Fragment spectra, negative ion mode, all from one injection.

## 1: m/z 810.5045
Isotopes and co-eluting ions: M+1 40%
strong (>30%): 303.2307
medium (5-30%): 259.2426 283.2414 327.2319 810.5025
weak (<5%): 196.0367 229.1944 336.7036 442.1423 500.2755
PE 20:4_22:6, C47H74NO8P, [M-H]-; phosphatidylethanolamine by its class-specific fragments. Elutes at 474 s. CE 25.
Assigned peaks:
  283.2414 C21H31-
  303.2307 C20H31O2-
  810.5025 precursor

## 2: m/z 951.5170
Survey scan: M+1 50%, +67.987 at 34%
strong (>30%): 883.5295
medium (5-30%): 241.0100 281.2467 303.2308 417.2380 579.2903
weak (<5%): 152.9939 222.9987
[M-H+HCOONa]- of PI 38:5, C47H81O13P. This ion alone may not settle the call. Elutes at 477 s. CE 25.
Assigned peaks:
  281.2467 C18H33O2-
  303.2308 C20H31O2-
  883.5295 C47H80O13P- loss of CHNaO2

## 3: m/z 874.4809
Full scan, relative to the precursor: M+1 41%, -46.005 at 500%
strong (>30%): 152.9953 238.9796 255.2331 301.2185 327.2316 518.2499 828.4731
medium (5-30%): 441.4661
Composition C45H72F3NO10P-; not identified further. Class: Glycerophospholipids. This ion alone may not settle the call. Elutes at 463 s. CE 25.
Assigned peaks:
  238.9796 C7H2F3O6-
  301.2185 C20H28FN-•
  828.4731 C44H70F3NO8P- loss of CH2O2

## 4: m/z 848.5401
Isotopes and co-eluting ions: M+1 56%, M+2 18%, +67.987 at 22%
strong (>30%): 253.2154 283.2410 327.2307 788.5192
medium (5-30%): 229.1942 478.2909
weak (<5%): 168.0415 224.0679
phosphatidylcholine; PC 16:1_22:6; C46H78NO8P; [M+HCOO]-. Elutes at 457 s. CE 25.
Assigned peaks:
  168.0415 C4H11NO4P-
  229.1942 C17H25-
  253.2154 C16H29O2-
  283.2410 C21H31-
  327.2307 C22H31O2-
  478.2909 C23H45NO7P-
  788.5192 C45H75NO8P- loss of C2H4O2

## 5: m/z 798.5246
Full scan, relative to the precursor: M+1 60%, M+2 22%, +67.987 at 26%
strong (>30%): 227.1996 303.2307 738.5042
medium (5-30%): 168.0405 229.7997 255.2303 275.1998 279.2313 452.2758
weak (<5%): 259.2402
phosphatidylcholine; PC 14:0_20:4; C42H76NO8P; [M+HCOO]-. Chain lengths come from the fragments; sn-positions and double-bond positions are open. Elutes at 466 s. CE 25.
Assigned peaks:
  227.1996 C14H27O2-
  255.2303 C16H31O2-
  275.1998 C18H27O2-
  279.2313 C18H31O2-
  303.2307 C20H31O2-
  452.2758 C21H43NO7P-
  738.5042 C41H73NO8P- loss of C2H4O2

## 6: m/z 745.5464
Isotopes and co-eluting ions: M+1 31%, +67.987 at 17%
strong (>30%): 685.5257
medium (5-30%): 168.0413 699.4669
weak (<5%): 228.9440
Lipid: SM 34:2;O2 (C39H77N2O6P, [M+HCOO]-). Only the total of carbons and double bonds is known. Elutes at 463 s. CE 25.
Assigned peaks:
  168.0413 C4H11NO4P-
  685.5257 C38H74N2O6P- loss of C2H4O2

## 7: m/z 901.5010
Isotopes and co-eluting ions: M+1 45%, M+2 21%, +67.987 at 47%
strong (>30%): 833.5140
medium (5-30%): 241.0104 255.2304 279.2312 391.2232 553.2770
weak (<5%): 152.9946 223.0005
[M-H+HCOONa]- of PI 34:2, C43H79O13P. This ion alone may not settle the call. Elutes at 479 s. CE 25.
Assigned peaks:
  255.2304 C16H31O2-
  279.2312 C18H31O2-
  833.5140 C43H78O13P- loss of CHNaO2

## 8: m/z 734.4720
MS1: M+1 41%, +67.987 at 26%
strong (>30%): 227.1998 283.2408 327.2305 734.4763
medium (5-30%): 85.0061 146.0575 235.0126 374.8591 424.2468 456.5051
Likely formula C41H70NO8P ([M-H]-, ion C41H69NO8P-). Class: Glycerophospholipids. Elutes at 469 s. CE 25.
Assigned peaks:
  85.0061 H6O3P-
  227.1998 C14H27O2-
  283.2408 C21H31-
  327.2305 C22H31O2-
  424.2468 C26H34NO4-
  734.4763 precursor

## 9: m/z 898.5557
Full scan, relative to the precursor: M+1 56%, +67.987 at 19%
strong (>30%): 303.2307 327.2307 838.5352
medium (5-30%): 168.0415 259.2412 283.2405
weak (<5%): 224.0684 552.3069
Head-group and chain ions give phosphatidylcholine: PC 20:4_22:6, C50H80NO8P, [M+HCOO]-. Double-bond positions are not determined. Elutes at 457 s. CE 25.
Assigned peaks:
  168.0415 C4H11NO4P-
  224.0684 C7H15NO5P-
  259.2412 C19H31-
  283.2405 C21H31-
  303.2307 C20H31O2-
  327.2307 C22H31O2-
  552.3069 C29H47NO7P-
  838.5352 C49H77NO8P- loss of C2H4O2

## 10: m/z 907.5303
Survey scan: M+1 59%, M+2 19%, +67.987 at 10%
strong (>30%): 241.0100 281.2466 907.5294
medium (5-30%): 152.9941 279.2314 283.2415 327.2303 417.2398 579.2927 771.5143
PI 18:1_22:6, C49H81O13P, [M-H]-; phosphatidylinositol by its class-specific fragments. Elutes at 461 s. CE 25.
Assigned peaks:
  152.9941 C3H6O5P-
  241.0100 C6H10O8P-
  279.2314 C18H31O2-
  281.2466 C18H33O2-
  283.2415 C21H31-
  327.2303 C22H31O2-
  417.2398 C28H33O3-
  771.5143 C42H76O10P-
  907.5294 precursor

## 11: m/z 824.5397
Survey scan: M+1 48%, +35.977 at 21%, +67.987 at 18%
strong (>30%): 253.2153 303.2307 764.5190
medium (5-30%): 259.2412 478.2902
Head-group and chain ions give phosphatidylcholine: PC 16:1_20:4, C44H78NO8P, [M+HCOO]-. Elutes at 475 s. CE 25.
Assigned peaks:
  253.2153 C16H29O2-
  259.2412 C19H31-
  303.2307 C20H31O2-
  478.2902 C23H45NO7P-
  764.5190 C43H75NO8P- loss of C2H4O2

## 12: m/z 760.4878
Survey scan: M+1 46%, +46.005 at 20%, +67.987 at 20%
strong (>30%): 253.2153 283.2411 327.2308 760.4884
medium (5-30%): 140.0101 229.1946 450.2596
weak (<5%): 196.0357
phosphatidylethanolamine; PE 16:1_22:6; C43H72NO8P; [M-H]-. Elutes at 479 s. CE 25.
Assigned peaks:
  140.0101 C2H7NO4P-
  196.0357 C5H11NO5P-
  229.1946 C17H25-
  253.2153 C16H29O2-
  283.2411 C21H31-
  327.2308 C22H31O2-
  450.2596 C21H41NO7P-
  760.4884 precursor

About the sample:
Species: Mus musculus
Acquired on: Thermo Q Exactive Plus Orbitrap
Treatment: normal diet
Material: liver
Method: negative mode, reversed phase C18
Genotype: LBP overexpression knock-in (LBP KI/KI)
Time: 16 weeks
Sample: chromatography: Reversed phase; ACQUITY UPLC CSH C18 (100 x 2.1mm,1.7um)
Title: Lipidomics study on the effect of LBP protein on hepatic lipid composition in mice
